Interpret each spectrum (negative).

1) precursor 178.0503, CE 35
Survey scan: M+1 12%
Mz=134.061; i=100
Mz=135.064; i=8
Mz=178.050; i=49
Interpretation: The ion is C9H8NO3-. Confidence 1.00. RT = 385 s.
Peaks:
- 178.050 precursor
- 134.061 C8H8NO- (loss of CO2)

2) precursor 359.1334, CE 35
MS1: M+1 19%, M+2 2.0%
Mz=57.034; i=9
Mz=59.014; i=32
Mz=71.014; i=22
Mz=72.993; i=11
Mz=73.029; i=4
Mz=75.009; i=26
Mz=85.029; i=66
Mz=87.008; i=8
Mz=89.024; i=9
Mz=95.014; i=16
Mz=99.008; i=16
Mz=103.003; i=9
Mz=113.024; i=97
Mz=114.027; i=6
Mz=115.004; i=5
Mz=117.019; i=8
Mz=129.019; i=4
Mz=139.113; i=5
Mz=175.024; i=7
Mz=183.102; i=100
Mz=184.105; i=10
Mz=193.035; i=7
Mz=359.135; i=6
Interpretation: C16H23O9-; most likely C16H24O9 as [M-H]-. No structure assigned. Confidence 0.98. RT = 386 s.
Ranked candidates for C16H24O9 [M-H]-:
- CC(=CC1C(C(=O)OC2OC(C(=O)O)C(O)C(O)C2O)C1(C)C)CO (0.12)
- not listed (0.88)
Peaks:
- 359.135 precursor
- 193.035 C6H9O7-
- 183.102 C10H15O3-
- 175.024 C6H7O6-
- 139.113 C9H15O-
- 129.019 C5H5O4-
- 117.019 C4H5O4-
- 115.004 C4H3O4-
- 113.024 C5H5O3-
- 103.003 C3H3O4-
- 99.008 C4H3O3-
- 95.014 C5H3O2-
- 89.024 C3H5O3-
- 87.008 C3H3O3-
- 85.029 C4H5O2-
- 75.009 C2H3O3-
- 73.029 C3H5O2-
- 72.993 C2HO3-
- 71.014 C3H3O2-
- 59.014 C2H3O2-
- 57.034 C3H5O-

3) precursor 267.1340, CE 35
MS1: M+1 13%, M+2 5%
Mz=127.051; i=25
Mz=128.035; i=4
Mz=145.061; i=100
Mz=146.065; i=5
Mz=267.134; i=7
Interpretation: C13H19N2O4-; most likely C13H20N2O4 as [M-H]-. No structure assigned. Class: Carboxylic acids and derivatives. Confidence 0.99. RT = 386 s.
Peaks:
- 267.134 precursor
- 145.061 C5H9N2O3-
- 128.035 C5H6NO3-
- 127.051 C5H7N2O2-

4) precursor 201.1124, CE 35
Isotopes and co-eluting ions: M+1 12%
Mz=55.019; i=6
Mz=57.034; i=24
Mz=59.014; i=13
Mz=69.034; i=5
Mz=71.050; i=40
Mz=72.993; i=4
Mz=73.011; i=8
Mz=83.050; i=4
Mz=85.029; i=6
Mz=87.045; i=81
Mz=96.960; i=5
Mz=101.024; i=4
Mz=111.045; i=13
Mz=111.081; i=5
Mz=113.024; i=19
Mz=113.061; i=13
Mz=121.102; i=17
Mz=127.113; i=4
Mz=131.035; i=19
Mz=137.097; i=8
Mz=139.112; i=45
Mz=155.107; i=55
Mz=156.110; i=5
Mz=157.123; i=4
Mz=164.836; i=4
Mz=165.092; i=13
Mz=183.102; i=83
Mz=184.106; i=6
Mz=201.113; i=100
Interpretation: The ion is C10H17O4-. Confidence 1.00. RT = 385 s.
Peaks:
- 201.113 precursor
- 183.102 C10H15O3- (loss of H2O)
- 165.092 C10H13O2- (loss of 2 H2O)
- 157.123 C9H17O2- (loss of CO2)
- 155.107 C9H15O2- (loss of CH2O2)
- 139.112 C9H15O- (loss of CH2O3)
- 137.097 C9H13O- (loss of CH2O2 + H2O)
- 131.035 C5H7O4- (loss of C5H10)
- 127.113 C8H15O- (loss of C2H2O3)
- 121.102 C9H13- (loss of CH4O4)
- 113.061 C6H9O2- (loss of C4H8O2)
- 113.024 C5H5O3- (loss of C5H12O)
- 111.081 C7H11O- (loss of C3H6O3)
- 111.045 C6H7O2- (loss of C4H10O2)
- 101.024 C4H5O3-
- 87.045 C4H7O2-
- 85.029 C4H5O2-
- 83.050 C5H7O-
- 72.993 C2HO3-
- 71.050 C4H7O-
- 69.034 C4H5O-
- 59.014 C2H3O2-
- 57.034 C3H5O-
- 55.019 C3H3O-

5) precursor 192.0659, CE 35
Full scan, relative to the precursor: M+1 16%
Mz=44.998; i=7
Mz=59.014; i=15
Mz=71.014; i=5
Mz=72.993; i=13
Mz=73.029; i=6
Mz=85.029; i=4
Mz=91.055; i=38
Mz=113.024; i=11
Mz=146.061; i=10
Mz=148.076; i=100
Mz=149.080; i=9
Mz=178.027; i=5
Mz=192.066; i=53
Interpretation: The ion is C10H10NO3-. Confidence 1.00. RT = 386 s.
Peaks:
- 192.066 precursor
- 148.076 C9H10NO- (loss of CO2)
- 146.061 C9H8NO- (loss of CH2O2)
- 113.024 C5H5O3- (loss of C5H5N)
- 91.055 C7H7-
- 85.029 C4H5O2-
- 73.029 C3H5O2-
- 72.993 C2HO3-
- 71.014 C3H3O2-
- 59.014 C2H3O2-
- 44.998 CHO2-

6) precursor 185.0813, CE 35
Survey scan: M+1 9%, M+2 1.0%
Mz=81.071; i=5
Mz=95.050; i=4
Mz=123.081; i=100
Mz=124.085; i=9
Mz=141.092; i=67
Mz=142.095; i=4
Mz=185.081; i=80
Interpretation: C9H13O4-; most likely C9H14O4 as [M-H]-. No structure assigned. Confidence 0.98. RT = 385 s.
Peaks:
- 185.081 precursor
- 141.092 C8H13O2- (loss of CO2)
- 123.081 C8H11O- (loss of CH2O3)
- 95.050 C6H7O- (loss of C3H6O3)
- 81.071 C6H9-

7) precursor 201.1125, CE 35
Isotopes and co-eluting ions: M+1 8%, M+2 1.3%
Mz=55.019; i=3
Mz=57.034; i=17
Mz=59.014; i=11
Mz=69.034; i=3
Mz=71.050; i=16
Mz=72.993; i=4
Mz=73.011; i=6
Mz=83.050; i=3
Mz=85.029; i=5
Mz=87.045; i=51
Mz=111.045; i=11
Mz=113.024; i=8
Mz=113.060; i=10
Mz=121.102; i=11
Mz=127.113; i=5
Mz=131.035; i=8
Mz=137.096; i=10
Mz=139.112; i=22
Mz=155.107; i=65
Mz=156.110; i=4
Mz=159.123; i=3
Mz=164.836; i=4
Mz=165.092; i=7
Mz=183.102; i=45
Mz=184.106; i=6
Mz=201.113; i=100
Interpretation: The ion is C10H17O4-. Confidence 1.00. RT = 386 s.
Peaks:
- 201.113 precursor
- 183.102 C10H15O3- (loss of H2O)
- 165.092 C10H13O2- (loss of 2 H2O)
- 155.107 C9H15O2- (loss of CH2O2)
- 139.112 C9H15O- (loss of CH2O3)
- 137.096 C9H13O- (loss of CH2O2 + H2O)
- 131.035 C5H7O4- (loss of C5H10)
- 127.113 C8H15O- (loss of C2H2O3)
- 121.102 C9H13- (loss of CH4O4)
- 113.060 C6H9O2- (loss of C4H8O2)
- 113.024 C5H5O3- (loss of C5H12O)
- 111.045 C6H7O2- (loss of C4H10O2)
- 87.045 C4H7O2-
- 85.029 C4H5O2-
- 83.050 C5H7O-
- 72.993 C2HO3-
- 71.050 C4H7O-
- 69.034 C4H5O-
- 59.014 C2H3O2-
- 57.034 C3H5O-
- 55.019 C3H3O-

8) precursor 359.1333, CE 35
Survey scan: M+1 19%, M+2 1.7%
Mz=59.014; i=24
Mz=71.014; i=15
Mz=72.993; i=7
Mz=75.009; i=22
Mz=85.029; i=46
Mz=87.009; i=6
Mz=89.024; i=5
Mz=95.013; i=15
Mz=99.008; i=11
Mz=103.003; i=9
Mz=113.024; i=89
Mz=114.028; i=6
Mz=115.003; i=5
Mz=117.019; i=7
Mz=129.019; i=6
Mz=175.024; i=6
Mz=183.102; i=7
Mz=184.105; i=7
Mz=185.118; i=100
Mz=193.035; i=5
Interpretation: C16H23O9-; most likely C16H24O9 as [M-H]-. No structure assigned. Confidence 0.94. RT = 385 s.
Ranked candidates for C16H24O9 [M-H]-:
- CC(=CC1C(C(=O)OC2OC(C(=O)O)C(O)C(O)C2O)C1(C)C)CO (0.12)
- not listed (0.88)
Peaks:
- 193.035 C6H9O7-
- 185.118 C10H17O3-
- 183.102 C10H15O3-
- 175.024 C6H7O6-
- 129.019 C5H5O4-
- 117.019 C4H5O4-
- 115.003 C4H3O4-
- 113.024 C5H5O3-
- 103.003 C3H3O4-
- 99.008 C4H3O3-
- 95.013 C5H3O2-
- 89.024 C3H5O3-
- 87.009 C3H3O3-
- 85.029 C4H5O2-
- 75.009 C2H3O3-
- 72.993 C2HO3-
- 71.014 C3H3O2-
- 59.014 C2H3O2-

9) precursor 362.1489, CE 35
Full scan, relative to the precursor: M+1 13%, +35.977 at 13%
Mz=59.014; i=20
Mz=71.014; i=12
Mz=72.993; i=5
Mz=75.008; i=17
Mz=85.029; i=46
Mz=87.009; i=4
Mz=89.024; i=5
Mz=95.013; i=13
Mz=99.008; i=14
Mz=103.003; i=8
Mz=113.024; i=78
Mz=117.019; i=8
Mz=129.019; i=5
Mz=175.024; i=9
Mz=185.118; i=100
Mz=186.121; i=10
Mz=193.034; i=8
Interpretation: Formula only (level 4): ion C12H30NO7P2-; adduct uncertain. RT = 385 s.
Peaks:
- 185.118 C10H17O3-
- 129.019 C5H5O4-
- 117.019 C4H5O4-
- 113.024 C5H5O3-
- 103.003 C3H3O4-
- 99.008 C4H3O3-
- 95.013 C5H3O2-
- 89.024 C3H5O3-
- 87.009 C3H3O3-
- 85.029 C4H5O2-
- 75.008 C2H3O3-
- 72.993 C2HO3-
- 71.014 C3H3O2-
- 59.014 C2H3O2-

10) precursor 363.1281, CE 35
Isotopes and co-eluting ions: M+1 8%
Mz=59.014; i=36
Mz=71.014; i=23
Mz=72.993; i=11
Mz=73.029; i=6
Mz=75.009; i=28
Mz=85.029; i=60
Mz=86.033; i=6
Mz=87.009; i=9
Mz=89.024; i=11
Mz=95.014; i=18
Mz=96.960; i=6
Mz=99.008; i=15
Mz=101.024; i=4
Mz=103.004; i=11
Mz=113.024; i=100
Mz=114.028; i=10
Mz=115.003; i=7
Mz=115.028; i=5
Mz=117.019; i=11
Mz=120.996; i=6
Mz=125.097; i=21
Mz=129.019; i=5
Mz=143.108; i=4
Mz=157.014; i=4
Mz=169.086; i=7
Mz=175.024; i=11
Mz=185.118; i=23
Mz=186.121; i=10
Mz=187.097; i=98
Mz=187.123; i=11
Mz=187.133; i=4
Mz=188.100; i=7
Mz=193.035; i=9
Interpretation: C15H23O10-; most likely C15H24O10 as [M-H]-. No structure assigned. Confidence 0.99. RT = 384 s.
Peaks:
- 193.035 C6H9O7-
- 187.133 C10H19O3-
- 187.097 C9H15O4-
- 185.118 C10H17O3-
- 175.024 C6H7O6-
- 169.086 C9H13O3-
- 157.014 C6H5O5-
- 143.108 C8H15O2-
- 129.019 C5H5O4-
- 125.097 C8H13O-
- 117.019 C4H5O4-
- 115.003 C4H3O4-
- 113.024 C5H5O3-
- 103.004 C3H3O4-
- 101.024 C4H5O3-
- 99.008 C4H3O3-
- 95.014 C5H3O2-
- 89.024 C3H5O3-
- 87.009 C3H3O3-
- 85.029 C4H5O2-
- 75.009 C2H3O3-
- 73.029 C3H5O2-
- 72.993 C2HO3-
- 71.014 C3H3O2-
- 59.014 C2H3O2-

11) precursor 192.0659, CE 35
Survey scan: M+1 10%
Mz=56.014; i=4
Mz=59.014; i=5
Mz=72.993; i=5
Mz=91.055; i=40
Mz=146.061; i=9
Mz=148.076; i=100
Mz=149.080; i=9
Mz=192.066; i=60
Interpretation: The ion is C10H10NO3-. Confidence 1.00. RT = 385 s.
Peaks:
- 192.066 precursor
- 148.076 C9H10NO- (loss of CO2)
- 146.061 C9H8NO- (loss of CH2O2)
- 91.055 C7H7-
- 72.993 C2HO3-
- 59.014 C2H3O2-
- 56.014 C2H2NO-

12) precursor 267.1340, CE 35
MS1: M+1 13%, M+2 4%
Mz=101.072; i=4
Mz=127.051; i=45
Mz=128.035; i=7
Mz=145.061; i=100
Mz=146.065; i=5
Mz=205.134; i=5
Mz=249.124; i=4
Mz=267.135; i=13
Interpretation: C13H19N2O4-; most likely C13H20N2O4 as [M-H]-. No structure assigned. Class: Carboxylic acids and derivatives. Confidence 0.99. RT = 385 s.
Peaks:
- 267.135 precursor
- 249.124 C13H17N2O3- (loss of H2O)
- 205.134 C12H17N2O- (loss of CH2O3)
- 145.061 C5H9N2O3-
- 128.035 C5H6NO3-
- 127.051 C5H7N2O2-
- 101.072 C4H9N2O-

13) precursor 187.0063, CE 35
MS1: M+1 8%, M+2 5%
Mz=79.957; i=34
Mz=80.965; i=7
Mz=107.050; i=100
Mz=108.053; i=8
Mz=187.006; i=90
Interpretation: The ion is C7H7O4S-. Class: Organic sulfuric acids and derivatives. Confidence 1.00. RT = 384 s.
Peaks:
- 187.006 precursor
- 107.050 C7H7O- (loss of SO3)
- 80.965 HO3S-

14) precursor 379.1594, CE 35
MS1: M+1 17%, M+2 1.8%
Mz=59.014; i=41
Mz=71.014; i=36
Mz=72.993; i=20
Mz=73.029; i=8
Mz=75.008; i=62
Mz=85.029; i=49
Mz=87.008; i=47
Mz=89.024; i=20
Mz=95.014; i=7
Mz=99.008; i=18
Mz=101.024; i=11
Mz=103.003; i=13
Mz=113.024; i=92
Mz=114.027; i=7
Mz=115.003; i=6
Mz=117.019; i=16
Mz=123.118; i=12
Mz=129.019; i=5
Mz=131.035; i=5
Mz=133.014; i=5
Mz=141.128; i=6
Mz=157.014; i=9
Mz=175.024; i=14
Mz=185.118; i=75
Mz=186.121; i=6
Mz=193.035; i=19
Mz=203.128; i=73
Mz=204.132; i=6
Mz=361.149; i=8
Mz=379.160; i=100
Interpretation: The ion is C16H27O10-. Confidence 1.00. RT = 386 s.
Peaks:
- 379.160 precursor
- 361.149 C16H25O9- (loss of H2O)
- 203.128 C10H19O4-
- 193.035 C6H9O7-
- 185.118 C10H17O3-
- 175.024 C6H7O6-
- 157.014 C6H5O5-
- 141.128 C9H17O-
- 133.014 C4H5O5-
- 131.035 C5H7O4-
- 129.019 C5H5O4-
- 123.118 C9H15-
- 117.019 C4H5O4-
- 115.003 C4H3O4-
- 113.024 C5H5O3-
- 103.003 C3H3O4-
- 101.024 C4H5O3-
- 99.008 C4H3O3-
- 95.014 C5H3O2-
- 89.024 C3H5O3-
- 87.008 C3H3O3-
- 85.029 C4H5O2-
- 75.008 C2H3O3-
- 73.029 C3H5O2-
- 72.993 C2HO3-
- 71.014 C3H3O2-
- 59.014 C2H3O2-

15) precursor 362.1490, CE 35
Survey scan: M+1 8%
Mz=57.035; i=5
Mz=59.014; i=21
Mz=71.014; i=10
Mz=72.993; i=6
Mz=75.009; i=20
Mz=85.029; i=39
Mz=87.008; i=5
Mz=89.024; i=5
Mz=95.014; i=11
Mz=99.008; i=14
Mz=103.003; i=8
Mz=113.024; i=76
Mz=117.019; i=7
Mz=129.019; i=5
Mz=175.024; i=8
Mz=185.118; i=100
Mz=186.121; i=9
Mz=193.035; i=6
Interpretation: Level 4: C12H30NO7P2-. RT = 386 s.
Peaks:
- 185.118 C10H17O3-
- 129.019 C5H5O4-
- 117.019 C4H5O4-
- 113.024 C5H5O3-
- 103.003 C3H3O4-
- 99.008 C4H3O3-
- 95.014 C5H3O2-
- 89.024 C3H5O3-
- 87.008 C3H3O3-
- 85.029 C4H5O2-
- 75.009 C2H3O3-
- 72.993 C2HO3-
- 71.014 C3H3O2-
- 59.014 C2H3O2-
- 57.035 C3H5O-

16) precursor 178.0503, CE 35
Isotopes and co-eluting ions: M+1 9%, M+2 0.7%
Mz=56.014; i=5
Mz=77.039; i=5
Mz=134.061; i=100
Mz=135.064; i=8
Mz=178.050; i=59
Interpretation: The ion is C9H8NO3-. Confidence 1.00. RT = 384 s.
Peaks:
- 178.050 precursor
- 134.061 C8H8NO- (loss of CO2)
- 77.039 C6H5-
- 56.014 C2H2NO-

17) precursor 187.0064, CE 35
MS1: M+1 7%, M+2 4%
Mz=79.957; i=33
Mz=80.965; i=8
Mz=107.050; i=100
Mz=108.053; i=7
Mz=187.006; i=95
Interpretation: The ion is C7H7O4S-. Class: Organic sulfuric acids and derivatives. Confidence 1.00. RT = 385 s.
Peaks:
- 187.006 precursor
- 107.050 C7H7O- (loss of SO3)
- 80.965 HO3S-

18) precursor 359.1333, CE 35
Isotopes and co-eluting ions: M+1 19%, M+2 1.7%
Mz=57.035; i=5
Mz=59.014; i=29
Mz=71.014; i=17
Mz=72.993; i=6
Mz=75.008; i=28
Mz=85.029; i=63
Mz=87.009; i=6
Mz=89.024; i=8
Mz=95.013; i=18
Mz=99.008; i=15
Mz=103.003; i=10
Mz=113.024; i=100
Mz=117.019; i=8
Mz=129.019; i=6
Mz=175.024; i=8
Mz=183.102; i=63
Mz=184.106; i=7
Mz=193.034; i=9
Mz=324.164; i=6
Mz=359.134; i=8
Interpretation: C16H23O9-; most likely C16H24O9 as [M-H]-. No structure assigned. Confidence 0.98. RT = 384 s.
Ranked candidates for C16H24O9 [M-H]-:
- CC(=CC1C(C(=O)OC2OC(C(=O)O)C(O)C(O)C2O)C1(C)C)CO (0.12)
- not listed (0.88)
Peaks:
- 359.134 precursor
- 193.034 C6H9O7-
- 183.102 C10H15O3-
- 175.024 C6H7O6-
- 129.019 C5H5O4-
- 117.019 C4H5O4-
- 113.024 C5H5O3-
- 103.003 C3H3O4-
- 99.008 C4H3O3-
- 95.013 C5H3O2-
- 89.024 C3H5O3-
- 87.009 C3H3O3-
- 85.029 C4H5O2-
- 75.008 C2H3O3-
- 72.993 C2HO3-
- 71.014 C3H3O2-
- 59.014 C2H3O2-
- 57.035 C3H5O-

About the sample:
Instrument: Thermo Orbitrap Exploris 480
Preparation in this study: Urine mixed 1:1 with acetonitrile, centrifuged, vacuum-dried, redissolved in 2% acetonitrile. Reversed-phase UPLC HSS C18 with Thermo Orbitrap Exploris 480.
Run type: pooled QC
Sample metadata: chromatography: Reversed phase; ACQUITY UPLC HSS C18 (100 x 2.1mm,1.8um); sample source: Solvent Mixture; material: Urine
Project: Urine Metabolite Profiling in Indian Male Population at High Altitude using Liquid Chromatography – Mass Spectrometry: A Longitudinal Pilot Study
